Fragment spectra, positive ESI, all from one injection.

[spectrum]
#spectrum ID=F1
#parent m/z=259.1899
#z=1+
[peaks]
	67.055, 26 C5H7+
	69.070, 28 C5H9+
	81.070, 49 C6H9+
	83.086, 61 C6H11+
	93.070, 25 C7H9+
	95.086, 52 C7H11+
	97.102, 76 C7H13+
	107.086, 55 C8H11+
	121.101, 33 C9H13+
	125.096, 69 C8H13O+
	157.101, 30 C12H13+
	163.148, 99 C12H19+ (loss of C2H8O4)
	171.117, 33 C13H15+ (loss of CH12O4)
	173.132, 62 C13H17+ (loss of CH10O4)
	181.158, 65 C12H21O+ (loss of C2H6O3)
	185.132, 33
	189.112, 37 C9H17O4+ (loss of C5H10)
	199.148, 43
	203.128, 37 C10H19O4+ (loss of C4H8)
	213.128, 29
	241.159, 25
	259.190, 100 C14H27O4+ precursor
Annotation: Likely formula C14H26O4 ([M+H]+, ion C14H27O4+). (p = 0.95). RT = 9.2 min.
Chance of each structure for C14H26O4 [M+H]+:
0.10 12-acetyloxydodecanoic acid, CC(=O)OCCCCCCCCCCCC(=O)O
0.90 none of these

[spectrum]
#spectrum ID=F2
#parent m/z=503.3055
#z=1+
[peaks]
	69.024, 3
	70.066, 3
	72.081, 3
	83.050, 3
	86.097, 6
	87.045, 8 C4H7O2+
	89.060, 100 C4H9O2+
	93.070, 2
	95.050, 3
	105.070, 2
	107.071, 4 C4H11O3+
	109.065, 3
	111.044, 2
	116.071, 2
	131.070, 2 C6H11O3+
	133.086, 58 C6H13O3+
	177.112, 14 C8H17O4+
	439.140, 3
	485.186, 3
Annotation: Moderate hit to undecaethylene glycol, OCCOCCOCCOCCOCCOCCOCCOCCOCCOCCOCCO; C22H46O12 as [M+H]+. The formula is firmer than the structure. RT = 3.5 min

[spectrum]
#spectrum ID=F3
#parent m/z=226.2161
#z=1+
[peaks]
	55.055, 10 C4H7+
	57.071, 15 C4H9+
	69.071, 46 C5H9+
	71.086, 11 C5H11+
	81.070, 13 C6H9+
	83.086, 33 C6H11+
	95.086, 21 C7H11+
	97.065, 12 C6H9O+
	97.102, 30 C7H13+
	100.076, 16 C5H10NO+
	107.086, 11 C8H11+
	109.101, 18 C8H13+
	111.081, 12 C7H11O+
	111.117, 18 C8H15+
	114.091, 18 C6H12NO+
	121.101, 17 C9H13+
	128.107, 9 C7H14NO+ (loss of C7H14)
	135.117, 18
	149.132, 9 C11H17+ (loss of C3H11NO)
	191.179, 43 C14H23+ (loss of H2O + NH3)
	209.190, 30 C14H25O+ (loss of NH3)
	226.216, 100 C14H28NO+ precursor
Annotation: Composition C14H28NO+; not identified further. (p = 1.00). RT = 9.7 min

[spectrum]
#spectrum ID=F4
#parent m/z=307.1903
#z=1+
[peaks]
	67.055, 5
	81.070, 8 C6H9+
	93.070, 5 C7H9+
	95.086, 9 C7H11+
	107.086, 7 C8H11+
	109.101, 8
	119.086, 8 C9H11+
	121.101, 8 C9H13+
	123.081, 7 C8H11O+
	133.101, 7 C10H13+
	145.101, 7 C11H13+
	147.117, 5 C11H15+
	163.112, 5 C11H15O+
	173.132, 5 C13H17+
	191.143, 7 C13H19O+
	219.138, 29 C14H19O2+ (loss of C4H8O2)
	261.185, 7 C17H25O2+ (loss of CH2O2)
	271.169, 6 C18H23O2+ (loss of 2 H2O)
	275.200, 17
	279.195, 6 C17H27O3+ (loss of CO)
	289.180, 14 C18H25O3+ (loss of H2O)
	307.188, 100 C18H27O4+ precursor
Annotation: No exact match. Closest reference: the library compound, CC(C(=O)O)=C1CCC2(C)CCC(=O)C(C)C2C1=O ([M+H]+ 265.1434), shifted by +42.0470 (+C3H6). (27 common, 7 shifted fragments) So [M+H]+ of C18H26O4. The link is tentative. RT = 8.6 min

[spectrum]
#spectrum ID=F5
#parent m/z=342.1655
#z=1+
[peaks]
	70.066, 16 C4H8N+
	83.050, 15 C5H7O+
	84.081, 25 C5H10N+
	99.044, 13 C5H7O2+
	182.129, 13 C9H16N3O+
	183.076, 13 C8H11N2O3+
	208.144, 14 C11H18N3O+
	225.087, 12 C10H13N2O4+
	229.154, 18 C11H21N2O3+
	251.102, 14 C12H15N2O4+ (loss of C3H9NO2)
	264.134, 17 C13H18N3O3+ (loss of C2H6O3)
	265.118, 15 C13H17N2O4+ (loss of C2H7NO2)
	282.145, 44 C13H20N3O4+ (loss of C2H4O2)
	283.129, 27 C13H19N2O5+ (loss of C2H5NO)
	300.155, 25
	306.146, 10 C15H20N3O4+ (loss of 2 H2O)
	307.117, 10
	324.108, 9
	324.157, 56 C15H22N3O5+ (loss of H2O)
	324.216, 9
	325.128, 12
	342.166, 100 C15H24N3O6+ precursor
Annotation: Likely formula C15H23N3O6 ([M+H]+, ion C15H24N3O6+). (p = 0.91). RT = 3.5 min

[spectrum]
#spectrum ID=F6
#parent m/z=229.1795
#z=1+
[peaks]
	55.055, 9 C4H7+
	67.055, 16 C5H7+
	69.071, 22 C5H9+
	81.070, 44 C6H9+
	83.086, 55 C6H11+
	85.065, 9 C5H9O+
	93.070, 13 C7H9+
	95.086, 84 C7H11+
	97.102, 15 C7H13+
	109.101, 81 C8H13+
	111.081, 10 C7H11O+
	119.086, 12
	123.117, 15 C9H15+
	133.101, 14 C10H13+ (loss of C3H12O3)
	135.117, 20 C10H15+ (loss of C3H10O3)
	147.117, 16 C11H15+ (loss of C2H10O3)
	165.164, 34 C12H21+ (loss of CH2O2 + H2O)
	169.101, 9
	175.148, 29 C13H19+ (loss of 3 H2O)
	183.117, 11
	183.174, 10 C12H23O+ (loss of CH2O2)
	229.180, 100 C13H25O3+ precursor
Annotation: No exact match. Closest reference: Dodecanedioic acid, O=C(O)CCCCCCCCCCC(=O)O ([M+H-H2O]+ 213.1485), shifted by +16.0313 (+CH4). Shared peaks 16, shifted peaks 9. Ion formula C13H25O3+. Treat the relationship as a lead only. RT = 8.1 min

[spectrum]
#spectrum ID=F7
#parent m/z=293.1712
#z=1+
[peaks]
	55.055, 5 C4H7+
	57.071, 7 C4H9+
	67.055, 4 C5H7+
	69.071, 7 C5H9+
	71.086, 5 C5H11+
	81.070, 11 C6H9+
	83.086, 6 C6H11+
	93.070, 6 C7H9+
	95.086, 11 C7H11+
	107.086, 6 C8H11+
	109.101, 8 C8H13+
	111.044, 5 C6H7O2+
	119.086, 4 C9H11+
	121.101, 7 C9H13+
	123.117, 4 C9H15+
	135.117, 4 C10H15+
	137.096, 6 C9H13O+
	149.132, 4 C11H17+
	173.132, 4 C13H17+
	275.164, 4
	275.200, 8
	293.172, 100 C15H26NaO4+ precursor
Annotation: Likely formula C15H26O4 ([M+Na]+, ion C15H26NaO4+). (p = 0.91). RT = 8.9 min

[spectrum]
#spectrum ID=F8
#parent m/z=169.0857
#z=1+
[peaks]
	67.055, 6 C5H7+
	79.055, 4 C6H7+ (loss of C3H6O3)
	81.070, 27 C6H9+ (loss of C3H4O3)
	85.065, 6
	91.055, 7 C7H7+ (loss of C2H6O3)
	95.050, 8 C6H7O+ (loss of C3H6O2)
	95.086, 21 C7H11+ (loss of C2H2O3)
	105.070, 13 C8H9+ (loss of CH2O2 + H2O)
	107.086, 6
	109.065, 57 C7H9O+ (loss of C2H4O2)
	109.101, 9
	111.081, 4
	113.060, 22 C6H9O2+ (loss of C3H4O)
	123.081, 82 C8H11O+ (loss of CH2O2)
	123.117, 5
	127.075, 6
	133.065, 8 C9H9O+ (loss of 2 H2O)
	137.060, 8 C8H9O2+ (loss of CH4O)
	141.091, 7
	151.075, 35 C9H11O2+ (loss of H2O)
	151.112, 4
	169.086, 100 C9H13O3+ precursor
Annotation: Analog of Hydroxyphenyllactic acid (O=C(O)C(O)Cc1ccc(O)cc1); mass difference -13.9793, +H2 -O. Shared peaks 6, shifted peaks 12. Likely C9H12O3, observed as [M+H]+. Treat the relationship as a lead only. RT = 4.8 min

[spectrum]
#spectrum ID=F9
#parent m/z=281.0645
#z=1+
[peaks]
	60.082, 18 C3H10N+
	125.096, 3
	143.073, 6
	161.096, 2
	175.075, 2
	175.112, 3
	189.091, 2
	203.107, 3
	217.122, 3
	221.081, 2
	221.117, 3
	221.991, 100 C10H9BrN+ (loss of C3H9N)
	235.097, 3
	235.133, 4
	245.117, 2
	263.127, 5
	281.065, 28 C13H18BrN2+ precursor
Annotation: Composition C13H18BrN2+; not identified further. (p = 0.99). RT = 4.4 min.
Chance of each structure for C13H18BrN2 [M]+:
0.07 2-(5-bromo-1H-indol-3-yl)ethyl-trimethylazanium, C[N+](C)(C)CCc1c[nH]c2ccc(Br)cc12
0.06 C[N+](C)(C)CCc1c[nH]c2cc(Br)ccc12 (in silico)
0.87 none of these

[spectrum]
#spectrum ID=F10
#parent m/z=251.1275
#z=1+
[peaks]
	107.086, 6 C8H11+
	109.065, 8 C7H9O+
	145.101, 11 C11H13+
	149.096, 12 C10H13O+
	159.117, 8 C12H15+ (loss of C2H4O4)
	163.075, 7 C10H11O2+ (loss of C4H8O2)
	163.112, 10 C11H15O+ (loss of C3H4O3)
	167.070, 12 C9H11O3+ (loss of C5H8O)
	167.107, 12
	173.096, 10 C12H13O+ (loss of C2H6O3)
	177.054, 8 C10H9O3+ (loss of C4H10O)
	177.091, 11 C11H13O2+ (loss of C3H6O2)
	187.112, 9 C13H15O+ (loss of CH2O2 + H2O)
	189.127, 16 C13H17O+ (loss of CH2O3)
	191.070, 9
	191.106, 18 C12H15O2+ (loss of C2H4O2)
	205.086, 7
	205.122, 21 C13H17O2+ (loss of CH2O2)
	209.117, 11 C12H17O3+ (loss of C2H2O)
	223.133, 7 C13H19O3+ (loss of CO)
	233.117, 22 C14H17O3+ (loss of H2O)
	251.127, 100 C14H19O4+ precursor
Annotation: Level 3: related to the [M+H]+ ion of Terrecyclic Acid, C=C1C(=O)CC2C3CCC(C(=O)O)C12CC3(C)C, with +O -CH2 (+1.9793 Da). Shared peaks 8, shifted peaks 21. Formula C14H18O4, [M+H]+. The formula is firmer than the structure. RT = 5.3 min

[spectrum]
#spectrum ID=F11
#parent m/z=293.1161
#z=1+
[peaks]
	56.050, 12 C3H6N+
	61.011, 6 C2H5S+
	84.045, 25 C4H6NO+
	104.053, 72 C4H10NS+
	116.071, 6 C5H10NO2+
	130.050, 10 C5H8NO3+
	147.047, 53 C6H11O2S+
	164.074, 100 C6H14NO2S+
	182.081, 5 C9H12NO3+
	216.068, 4
	230.084, 6 C10H16NO3S+ (loss of CH5NO2)
	233.092, 3
	247.096, 4
	247.107, 5
	247.144, 4
	248.128, 3
	261.122, 5
	275.103, 10
	275.138, 14
	276.089, 10
	276.122, 5
	293.113, 34
Annotation: Likely formula C11H20N2O5S ([M+H]+, ion C11H21N2O5S+). (p = 0.99). RT = 2.3 min.
Chance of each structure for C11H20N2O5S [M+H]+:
0.21 COC(=O)C(CCSC)NC(=O)CCC(N)C(=O)O (in silico)
0.79 none of these

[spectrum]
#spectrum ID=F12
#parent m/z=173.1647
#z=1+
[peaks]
	57.071, 17 C4H9+
	67.055, 12 C5H7+
	69.071, 2
	71.050, 2
	74.097, 4
	81.070, 3
	95.086, 8 C7H11+ (loss of C2H10N2O)
	97.065, 2
	100.076, 3
	109.101, 100 C8H13+ (loss of CH8N2O)
	113.096, 3
	117.070, 2
	117.102, 7 C5H13N2O+ (loss of C4H8)
	130.159, 33 C8H20N+ (loss of HNCO)
	131.085, 7
	137.096, 5
	145.065, 2
	145.101, 7
	149.940, 3
	155.106, 3
	156.138, 5 C9H18NO+ (loss of NH3)
	173.165, 42 C9H21N2O+ precursor
Annotation: Likely formula C9H20N2O ([M+H]+, ion C9H21N2O+). (p = 0.95). RT = 6.4 min.
Chance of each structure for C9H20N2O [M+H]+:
0.21 1,1-dibutylurea, CCCCN(CCCC)C(N)=O
0.79 none of these

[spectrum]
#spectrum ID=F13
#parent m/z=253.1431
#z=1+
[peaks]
	95.050, 41 C6H7O+
	97.065, 18 C6H9O+
	113.060, 40 C6H9O2+
	121.065, 15 C8H9O+
	123.081, 25 C8H11O+
	133.101, 15 C10H13+
	147.117, 19 C11H15+
	151.075, 15 C9H11O2+
	161.096, 16 C11H13O+ (loss of C3H8O3)
	163.075, 15
	165.091, 15 C10H13O2+ (loss of C4H8O2)
	175.112, 20 C12H15O+ (loss of C2H6O3)
	179.070, 15
	189.127, 36 C13H17O+ (loss of CH2O2 + H2O)
	193.086, 23
	193.122, 32 C12H17O2+ (loss of C2H4O2)
	207.102, 15 C12H15O3+ (loss of C2H6O)
	207.138, 65 C13H19O2+ (loss of CH2O2)
	217.122, 43 C14H17O2+ (loss of 2 H2O)
	221.117, 18
	235.133, 87 C14H19O3+ (loss of H2O)
	253.143, 100 C14H21O4+ precursor
Annotation: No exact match. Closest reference: artemisinin, CC1CCC2C(C)C(=O)OC3OC4(C)CCC1C32OO4 ([M+H-H2O]+ 265.1434), shifted by -12.0000 (-C). 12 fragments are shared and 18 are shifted. That gives C14H21O4+. The link is tentative. RT = 5.2 min

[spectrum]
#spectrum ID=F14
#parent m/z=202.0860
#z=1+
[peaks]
	84.045, 2
	100.112, 2
	142.086, 2
	143.073, 3
	144.044, 2
	160.076, 100 C10H10NO+ (loss of C2H2O)
	170.060, 9 C11H8NO+ (loss of CH4O)
	174.091, 6 C11H12NO+ (loss of CO)
	202.086, 44 C12H12NO2+ precursor
Annotation: Composition C12H12NO2+; not identified further. (p = 0.99). RT = 3.2 min

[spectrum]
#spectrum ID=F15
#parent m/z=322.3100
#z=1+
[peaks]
	69.071, 2 C5H9+
	72.081, 2 C4H10N+
	81.070, 1
	83.086, 1
	86.097, 30 C5H12N+
	95.086, 1
	109.101, 1
	112.112, 3 C7H14N+
	126.022, 1
	187.096, 1
	196.206, 18 C13H26N+
	210.221, 2 C14H28N+
	222.221, 1
	322.310, 100 C21H40NO+ precursor
Annotation: Best ion formula, uncertain: C21H40NO+. (p = 0.82). RT = 8.4 min

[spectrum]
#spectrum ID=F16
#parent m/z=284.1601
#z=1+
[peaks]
	59.050, 10 C3H7O+
	89.060, 15 C4H9O2+
	103.039, 3
	103.076, 3
	117.055, 70 C5H9O3+
	133.086, 12 C6H13O3+
	150.128, 7 C10H16N+
	161.081, 5 C7H13O4+
	170.092, 8 C7H12N3O2+
	206.081, 3 C11H12NO3+ (loss of C2H10N2O)
	220.096, 3
	224.092, 4 C11H14NO4+ (loss of C2H8N2)
	224.128, 3 C12H18NO3+ (loss of CH4N2O)
	238.107, 4 C12H16NO4+ (loss of CH6N2)
	238.143, 15
	248.139, 4 C13H18N3O2+ (loss of 2 H2O)
	266.102, 8
	266.138, 4
	266.150, 19 C13H20N3O3+ (loss of H2O)
	266.172, 3
	267.144, 19
	284.161, 100 C13H22N3O4+ precursor
Annotation: Best ion formula, uncertain: C13H22N3O4+. This ion alone may not settle the call. (p = 0.69). RT = 2.8 min

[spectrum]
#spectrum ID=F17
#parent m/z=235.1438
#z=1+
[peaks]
	137.046, 2
	161.096, 2
	175.075, 2
	175.123, 3
	189.091, 4
	203.118, 100 C12H15N2O+ (loss of CH4O)
	217.086, 2
	217.097, 4
	217.133, 5 C13H17N2O+ (loss of H2O)
	235.143, 64 C13H19N2O2+ precursor
Annotation: Likely formula C13H18N2O2 ([M+H]+, ion C13H19N2O2+). (p = 0.72). RT = 2.7 min

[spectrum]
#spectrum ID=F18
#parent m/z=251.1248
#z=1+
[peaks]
	81.070, 7 C6H9+
	95.086, 8 C7H11+
	107.086, 8 C8H11+
	121.101, 7 C9H13+
	123.081, 6 C8H11O+
	135.080, 7 C9H11O+
	145.101, 8 C11H13+
	149.060, 7 C9H9O2+
	149.096, 7 C10H13O+
	159.117, 7 C12H15+ (loss of H5NaO4)
	163.112, 7 C11H15O+ (loss of CH5NaO3)
	173.096, 7 C12H13O+ (loss of H7NaO3)
	173.132, 6
	177.091, 8 C11H13O2+ (loss of CH7NaO2)
	191.106, 20 C12H15O2+ (loss of H5NaO2)
	191.143, 9
	205.122, 15
	205.159, 6
	219.101, 8
	233.117, 16
	233.153, 18
	251.126, 100 C12H20NaO4+ precursor
Annotation: Likely formula C12H20O4 ([M+Na]+, ion C12H20NaO4+). (p = 0.90). RT = 7.1 min

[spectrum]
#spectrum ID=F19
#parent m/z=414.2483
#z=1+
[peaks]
	83.050, 35 C5H7O+
	95.050, 27 C6H7O+
	95.086, 23 C7H11+
	107.086, 16 C8H11+
	109.065, 23 C7H9O+
	123.081, 25 C8H11O+
	125.060, 31 C7H9O2+
	137.096, 20 C9H13O+
	139.112, 24 C9H15O+
	140.107, 17 C8H14NO+
	143.070, 50 C7H11O3+
	165.091, 57 C10H13O2+
	179.107, 16 C11H15O2+
	183.101, 100 C10H15O3+
	201.112, 42 C10H17O4+
	207.102, 19 C12H15O3+
	214.144, 31 C11H20NO3+
	285.185, 15 C19H25O2+
	303.195, 19 C19H27O3+
	360.217, 15 C21H30NO4+ (loss of 3 H2O)
	378.227, 16 C21H32NO5+ (loss of 2 H2O)
	379.175, 20
Annotation: Likely formula C21H35NO7 ([M+H]+, ion C21H36NO7+). (p = 0.90). RT = 6.1 min

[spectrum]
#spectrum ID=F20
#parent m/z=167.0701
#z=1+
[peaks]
	55.019, 25 C3H3O+
	55.055, 4 C4H7+
	67.055, 3 C5H7+
	79.055, 4
	81.070, 2
	83.050, 2 C5H7O+ (loss of C4H4O2)
	83.086, 18
	93.070, 19
	95.086, 3
	97.065, 3
	107.049, 2
	107.086, 8
	111.044, 5 C6H7O2+ (loss of C3H4O)
	111.081, 47 C7H11O+ (loss of C2O2)
	121.065, 10 C8H9O+ (loss of CH2O2)
	121.101, 10
	125.060, 2 C7H9O2+ (loss of C2H2O)
	139.075, 100 C8H11O2+ (loss of CO)
	139.112, 5
	149.060, 3
	149.096, 5
	167.070, 28 C9H11O3+ precursor
Annotation: Level 3: related to the [M+H]+ ion of Hydroquinone, Oc1ccc(O)cc1, with +C3H4O (+56.0262 Da). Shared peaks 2, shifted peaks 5. That gives C9H10O3 ([M+H]+). Treat the relationship as a lead only. RT = 5.4 min

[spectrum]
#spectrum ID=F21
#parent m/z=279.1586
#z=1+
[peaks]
	57.071, 11
	67.055, 9 C5H7+
	69.071, 3 C5H9+
	81.070, 12 C6H9+
	83.086, 3
	93.070, 3 C7H9+
	95.086, 13 C7H11+
	107.086, 3
	109.101, 11 C8H13+
	121.101, 4 C9H13+
	123.117, 6 C9H15+
	127.112, 4
	135.117, 4 C10H15+
	137.132, 2 C10H17+
	149.023, 100 C8H5O3+
	169.122, 6
	205.086, 2
	209.190, 3
	261.221, 3
Annotation: C16H22O4, [M+H]+: Dibutyl phthalate or an isomer (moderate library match). CCCCOC(=O)c1ccccc1C(=O)OCCCC. RT = 10.0 min

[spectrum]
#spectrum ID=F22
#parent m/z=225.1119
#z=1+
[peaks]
	95.086, 11 C7H11+
	99.044, 16
	105.070, 10 C8H9+
	107.086, 10 C8H11+
	109.065, 11 C7H9O+
	111.044, 18
	119.086, 18 C9H11+
	121.101, 7 C9H13+
	123.081, 16 C8H11O+
	133.101, 14 C10H13+ (loss of C2H4O4)
	137.096, 8 C9H13O+ (loss of C3H4O3)
	147.080, 14 C10H11O+ (loss of C2H6O3)
	151.075, 8
	151.112, 15 C10H15O+ (loss of C2H2O3)
	161.096, 47 C11H13O+ (loss of CH2O2 + H2O)
	165.091, 23 C10H13O2+ (loss of C2H4O2)
	179.106, 100 C11H15O2+ (loss of CH2O2)
	189.091, 24 C12H13O2+ (loss of 2 H2O)
	197.117, 9
	207.101, 39 C12H15O3+ (loss of H2O)
	207.138, 8
	225.112, 19 C12H17O4+ precursor
Annotation: Level 3: related to the [M+H]+ ion of a known compound, CC(C(=O)O)=C1CCC2(C)CCC(O)C(C)C2C1=O, with -C3H6 (-42.0470 Da). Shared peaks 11, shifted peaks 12. So [M+H]+ of C12H16O4. Treat the relationship as a lead only. RT = 5.2 min

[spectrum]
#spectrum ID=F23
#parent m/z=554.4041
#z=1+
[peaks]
	95.086, 6 C7H11+
	107.086, 2 C8H11+
	109.101, 3 C8H13+
	110.097, 2 C7H12N+
	119.086, 2 C9H11+
	121.101, 2 C9H13+
	138.091, 2 C8H12NO+
	147.117, 2 C11H15+
	156.102, 10 C8H14NO2+
	238.180, 7 C14H24NO2+
	266.211, 2 C16H28NO2+
	284.221, 2
	294.206, 5 C17H28NO3+
	312.216, 12
	426.336, 2
	444.347, 7 C28H46NO3+
	462.357, 9
	480.367, 5
	500.373, 6 C31H50NO4+ (loss of 3 H2O)
	518.383, 17 C31H52NO5+ (loss of 2 H2O)
	536.394, 21 C31H54NO6+ (loss of H2O)
	554.405, 100 C31H56NO7+ precursor
Annotation: Composition C31H56NO7+; not identified further. (p = 0.91). RT = 7.0 min

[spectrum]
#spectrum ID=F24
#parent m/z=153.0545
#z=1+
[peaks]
	55.019, 11 C3H3O+ (loss of C5H6O2)
	79.055, 6
	81.070, 2
	83.050, 3 C5H7O+ (loss of C3H2O2)
	93.070, 5
	95.050, 2 C6H7O+ (loss of C2H2O2)
	97.065, 48 C6H9O+ (loss of C2O2)
	107.086, 5
	111.044, 10 C6H7O2+ (loss of C2H2O)
	111.081, 3
	125.060, 100 C7H9O2+ (loss of CO)
	125.096, 10
	135.080, 2
	143.070, 23
	153.055, 21 C8H9O3+ precursor
Annotation: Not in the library, but it fragments like Hydroquinone (Oc1ccc(O)cc1) offset by +42.0106 = +C2H2O. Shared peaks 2, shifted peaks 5. Likely C8H8O3, observed as [M+H]+. Likely change: an acetyl group added. The formula is firmer than the structure. RT = 4.6 min

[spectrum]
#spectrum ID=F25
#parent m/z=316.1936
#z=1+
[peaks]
	57.071, 27 C4H9+
	81.070, 9 C6H9+
	85.065, 8 C5H9O+
	93.070, 4 C7H9+
	95.086, 7 C7H11+
	102.092, 5 C5H12NO+
	107.086, 4
	109.101, 4 C8H13+
	127.058, 6 C7H11S+
	135.117, 10 C10H15+
	157.105, 5 C9H17S+
	169.104, 89 C10H17S+
	181.122, 5 C11H17O2+
	186.131, 29 C10H20NS+
	188.151, 8
	206.162, 7
	215.110, 100 C11H19O2S+
	232.136, 66 C11H22NO2S+ (loss of C5H8O)
	238.188, 6
	267.195, 20 C16H27O3+ (loss of H3NS)
	270.188, 15 C15H28NOS+ (loss of CH2O2)
	316.195, 10 C16H30NO3S+ precursor
Annotation: Likely formula C16H29NO3S ([M+H]+, ion C16H30NO3S+). (p = 0.91). RT = 9.1 min

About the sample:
Source given for the study: environmental samples
Preparation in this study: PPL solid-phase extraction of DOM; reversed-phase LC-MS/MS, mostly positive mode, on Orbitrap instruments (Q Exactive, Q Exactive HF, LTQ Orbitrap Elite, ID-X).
Extract: PPL solid-phase extraction
Method: laboratory 9
Material: algae extract 45% in marine DOM
Data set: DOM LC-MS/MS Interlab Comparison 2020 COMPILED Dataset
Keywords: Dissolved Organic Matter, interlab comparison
